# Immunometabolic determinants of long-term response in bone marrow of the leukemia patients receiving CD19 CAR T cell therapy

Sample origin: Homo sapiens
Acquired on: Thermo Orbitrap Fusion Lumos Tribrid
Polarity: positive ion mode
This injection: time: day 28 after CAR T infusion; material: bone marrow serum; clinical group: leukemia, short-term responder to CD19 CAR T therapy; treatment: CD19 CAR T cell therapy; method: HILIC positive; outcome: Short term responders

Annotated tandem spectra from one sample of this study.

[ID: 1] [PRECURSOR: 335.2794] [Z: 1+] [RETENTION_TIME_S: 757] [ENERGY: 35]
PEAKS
89.059 100; 57.070 34 "C4H9+"; 71.085 20 "C5H11+"; 133.086 19; 95.085 15 "C7H11+"
85.101 15 "C6H13+"; 195.122 12 "C8H19O5+"
Annotation: Ion formula C18H39O5+; adduct and structure open.

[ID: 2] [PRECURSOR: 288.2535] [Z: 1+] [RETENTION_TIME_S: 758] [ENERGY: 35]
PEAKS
89.059 100; 57.070 65 "C4H9+"; 71.085 39 "C5H11+"; 85.101 25 "C6H13+"; 133.085 19
151.096 13; 262.884 7; 191.226 7; 262.739 7; 83.085 6 "C6H11+"
Annotation: Ion formula C16H34NO3+; adduct and structure open.

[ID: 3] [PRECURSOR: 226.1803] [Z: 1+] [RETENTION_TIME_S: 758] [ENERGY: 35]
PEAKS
91.054 100 "C7H7+"; 95.085 56 "C7H11+"; 81.069 48 "C6H9+"; 67.054 40 "C5H7+"; 55.054 33 "C4H7+"
79.054 28 "C6H7+"; 93.070 24 "C7H9+"; 107.085 23 "C8H11+"; 102.968 22; 69.070 20 "C5H9+"
57.070 18 "C4H9+"; 70.040 18; 97.101 14 "C7H13+"; 83.085 14 "C6H11+"; 109.966 13
50.940 13; 97.064 13 "C6H9O+"; 121.039 12; 184.820 11; 87.044 11 "C4H7O2+"
139.061 11; 214.075 10
Annotation: Ion formula C13H24NO2+; adduct and structure open.

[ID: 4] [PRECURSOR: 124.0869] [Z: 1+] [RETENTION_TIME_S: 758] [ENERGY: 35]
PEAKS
42.034 100 "C2H4N+ loss of C4H6N2"; 124.087 99 "precursor"; 83.060 45 "C4H7N2+ loss of C2H3N"; 107.060 9 "C6H7N2+ loss of NH3"; 81.046 7
96.044 6; 89.094 6; 119.071 6; 54.997 6
Annotation: Ion formula C6H10N3+; adduct and structure open.

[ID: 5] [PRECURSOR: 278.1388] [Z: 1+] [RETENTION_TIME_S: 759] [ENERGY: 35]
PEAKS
142.086 100 "C7H12NO2+"; 114.091 99 "C6H12NO+"; 149.096 93 "C10H13O+"; 121.064 45 "C8H9O+"; 170.081 25 "C8H12NO3+"
84.080 20 "C5H10N+"; 177.091 12 "C11H13O2+"; 278.138 10 "precursor"; 132.987 10; 102.055 9 "C4H8NO2+"
109.064 8 "C7H9O+"; 56.049 7 "C3H6N+"; 159.080 5 "C11H11O+"; 100.039 5 "C4H6NO2+"; 144.056 4
257.179 3; 62.982 3
Annotation: Ion formula C15H20NO4+; adduct and structure open.
